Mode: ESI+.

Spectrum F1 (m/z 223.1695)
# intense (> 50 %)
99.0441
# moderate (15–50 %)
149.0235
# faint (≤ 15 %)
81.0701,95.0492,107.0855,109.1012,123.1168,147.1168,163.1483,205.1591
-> Composition C14H23O2+; not identified further. RT 460 s.
Assigned peaks: 81.0701: C6H9+ (C8H14O2 lost); 95.0492: C6H7O+ (C8H16O lost); 99.0441: C5H7O2+ (C9H16 lost); 107.0855: C8H11+ (C6H12O2 lost); 109.1012: C8H13+ (C6H10O2 lost); 123.1168: C9H15+ (C5H8O2 lost); 147.1168: C11H15+ (C3H8O2 lost); 163.1483: C12H19+ (C2H4O2 lost); 205.1591: C14H21O+ (H2O lost)

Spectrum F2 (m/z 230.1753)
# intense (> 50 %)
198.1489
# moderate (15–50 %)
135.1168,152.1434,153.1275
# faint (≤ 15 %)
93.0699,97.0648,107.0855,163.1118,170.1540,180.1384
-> C12H24NO3+; most likely C12H23NO3 as [M+H]+. No structure assigned. RT 436 s.
Assigned peaks: 93.0699: C7H9+ (C5H15NO3 lost); 97.0648: C6H9O+ (C6H15NO2 lost); 107.0855: C8H11+ (C4H13NO3 lost); 135.1168: C10H15+ (C2H9NO3 lost); 152.1434: C10H18N+ (C2H6O3 lost); 153.1275: C10H17O+ (C2H7NO2 lost); 163.1118: C11H15O+ (CH9NO2 lost); 170.1540: C10H20NO+ (C2H4O2 lost); 180.1384: C11H18NO+ (CH6O2 lost); 198.1489: C11H20NO2+ (CH4O lost)

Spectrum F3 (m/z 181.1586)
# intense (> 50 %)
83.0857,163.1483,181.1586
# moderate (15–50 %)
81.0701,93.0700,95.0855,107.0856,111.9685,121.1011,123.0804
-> Composition C12H21O+; not identified further. RT 432 s.
Assigned peaks: 81.0701: C6H9+ (C6H12O lost); 83.0857: C6H11+ (C6H10O lost); 93.0700: C7H9+ (C5H12O lost); 95.0855: C7H11+ (C5H10O lost); 107.0856: C8H11+ (C4H10O lost); 121.1011: C9H13+ (C3H8O lost); 123.0804: C8H11O+ (C4H10 lost); 163.1483: C12H19+ (H2O lost); 181.1586: C12H21O+ precursor

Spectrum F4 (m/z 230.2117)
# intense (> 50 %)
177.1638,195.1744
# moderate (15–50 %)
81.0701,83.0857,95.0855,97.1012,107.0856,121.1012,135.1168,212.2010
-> Composition C13H28NO2+; not identified further. Likely class: Fatty Acyls. RT 442 s.
Assigned peaks: 81.0701: C6H9+ (C7H19NO2 lost); 83.0857: C6H11+ (C7H17NO2 lost); 95.0855: C7H11+ (C6H17NO2 lost); 97.1012: C7H13+ (C6H15NO2 lost); 107.0856: C8H11+ (C5H17NO2 lost); 121.1012: C9H13+ (C4H15NO2 lost); 135.1168: C10H15+ (C3H13NO2 lost); 177.1638: C13H21+ (2 H2O + NH3 lost); 195.1744: C13H23O+ (H2O + NH3 lost); 212.2010: C13H26NO+ (H2O lost)

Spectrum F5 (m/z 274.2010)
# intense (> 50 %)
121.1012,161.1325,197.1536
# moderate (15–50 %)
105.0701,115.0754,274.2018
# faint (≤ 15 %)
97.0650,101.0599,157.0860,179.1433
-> Composition C14H28NO4+; not identified further. RT 433 s.
Assigned peaks: 97.0650: C6H9O+ (C8H19NO3 lost); 101.0599: C5H9O2+ (C9H19NO2 lost); 105.0701: C8H9+ (C6H19NO4 lost); 115.0754: C6H11O2+ (C8H17NO2 lost); 121.1012: C9H13+ (C5H15NO4 lost); 157.0860: C8H13O3+ (C6H15NO lost); 161.1325: C12H17+ (C2H11NO4 lost); 179.1433: C12H19O+ (C2H9NO3 lost); 197.1536: C12H21O2+ (C2H7NO2 lost); 274.2018: C14H28NO4+ precursor

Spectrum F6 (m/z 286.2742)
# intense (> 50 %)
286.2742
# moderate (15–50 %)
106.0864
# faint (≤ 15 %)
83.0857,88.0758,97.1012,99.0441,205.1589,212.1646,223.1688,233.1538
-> Composition C17H36NO2+; not identified further. RT 459 s.
Assigned peaks: 83.0857: C6H11+; 97.1012: C7H13+ (C10H23NO2 lost); 99.0441: C5H7O2+ (C12H29N lost); 286.2742: C17H36NO2+ precursor

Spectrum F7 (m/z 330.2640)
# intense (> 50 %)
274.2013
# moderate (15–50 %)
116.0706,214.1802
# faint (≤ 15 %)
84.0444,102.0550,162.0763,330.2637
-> C18H36NO4+; most likely C18H35NO4 as [M+H]+. No structure assigned. RT 443 s.
Assigned peaks: 102.0550: C4H8NO2+; 116.0706: C5H10NO2+; 162.0763: C6H12NO4+ (C12H24 lost); 214.1802: C12H24NO2+ (C6H12O2 lost); 274.2013: C14H28NO4+ (C4H8 lost); 330.2637: C18H36NO4+ precursor

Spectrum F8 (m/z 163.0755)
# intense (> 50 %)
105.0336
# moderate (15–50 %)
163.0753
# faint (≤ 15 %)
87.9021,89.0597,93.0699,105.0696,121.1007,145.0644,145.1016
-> Composition C10H11O2+; not identified further. RT 451 s.
Assigned peaks: 93.0699: C7H9+ (C3H2O2 lost); 105.0336: C7H5O+ (C3H6O lost); 105.0696: C8H9+ (C2H2O2 lost); 163.0753: C10H11O2+ precursor

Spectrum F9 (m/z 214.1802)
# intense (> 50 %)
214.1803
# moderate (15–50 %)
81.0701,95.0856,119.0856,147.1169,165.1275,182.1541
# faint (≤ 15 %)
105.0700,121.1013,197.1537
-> Composition C12H24NO2+; not identified further. RT 451 s.
Assigned peaks: 81.0701: C6H9+ (C6H15NO2 lost); 95.0856: C7H11+ (C5H13NO2 lost); 105.0700: C8H9+ (C4H15NO2 lost); 119.0856: C9H11+ (C3H13NO2 lost); 121.1013: C9H13+ (C3H11NO2 lost); 147.1169: C11H15+ (CH9NO2 lost); 165.1275: C11H17O+ (CH7NO lost); 182.1541: C11H20NO+ (CH4O lost); 197.1537: C12H21O2+ (NH3 lost); 214.1803: C12H24NO2+ precursor

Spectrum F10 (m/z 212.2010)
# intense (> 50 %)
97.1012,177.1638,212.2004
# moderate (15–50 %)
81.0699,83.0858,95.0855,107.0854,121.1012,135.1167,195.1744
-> Composition C13H26NO+; not identified further. RT 443 s.
Assigned peaks: 81.0699: C6H9+ (C7H17NO lost); 83.0858: C6H11+ (C7H15NO lost); 95.0855: C7H11+ (C6H15NO lost); 97.1012: C7H13+ (C6H13NO lost); 107.0854: C8H11+ (C5H15NO lost); 135.1167: C10H15+ (C3H11NO lost); 177.1638: C13H21+ (H2O + NH3 lost); 195.1744: C13H23O+ (NH3 lost); 212.2004: C13H26NO+ precursor

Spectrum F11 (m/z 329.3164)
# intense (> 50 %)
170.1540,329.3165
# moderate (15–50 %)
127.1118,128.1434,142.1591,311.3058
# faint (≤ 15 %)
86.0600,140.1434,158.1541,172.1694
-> Composition C19H41N2O2+; not identified further. RT 451 s.
Assigned peaks: 86.0600: C4H8NO+; 127.1118: C8H15O+; 128.1434: C8H18N+; 140.1434: C9H18N+ (C10H23NO2 lost); 142.1591: C9H20N+ (C10H21NO2 lost); 158.1541: C9H20NO+ (C10H21NO lost); 170.1540: C10H20NO+ (C9H21NO lost); 172.1694: C10H22NO+ (C9H19NO lost); 311.3058: C19H39N2O+ (H2O lost); 329.3165: C19H41N2O2+ precursor

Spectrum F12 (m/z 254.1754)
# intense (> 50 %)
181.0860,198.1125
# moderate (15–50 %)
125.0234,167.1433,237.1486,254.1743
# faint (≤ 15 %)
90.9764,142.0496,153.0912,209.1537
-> Composition C14H24NO3+; not identified further. RT 452 s.
Assigned peaks: 125.0234: C6H5O3+ (C8H19N lost); 153.0912: C9H13O2+ (C5H11NO lost); 167.1433: C11H19O+ (C3H5NO2 lost); 181.0860: C10H13O3+ (C4H11N lost); 198.1125: C10H16NO3+ (C4H8 lost); 209.1537: C13H21O2+ (CH3NO lost); 237.1486: C14H21O3+ (NH3 lost); 254.1743: C14H24NO3+ precursor

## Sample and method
Source given for the study: Ocean Environmental Samples
Acquired on: Q Exactive
Study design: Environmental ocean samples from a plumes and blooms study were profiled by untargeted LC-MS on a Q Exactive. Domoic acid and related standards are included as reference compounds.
Method: Q Exactive LC-MS
Title: 220420 PlumesBlooms EnvMetabOrbi
Keywords: Ocean
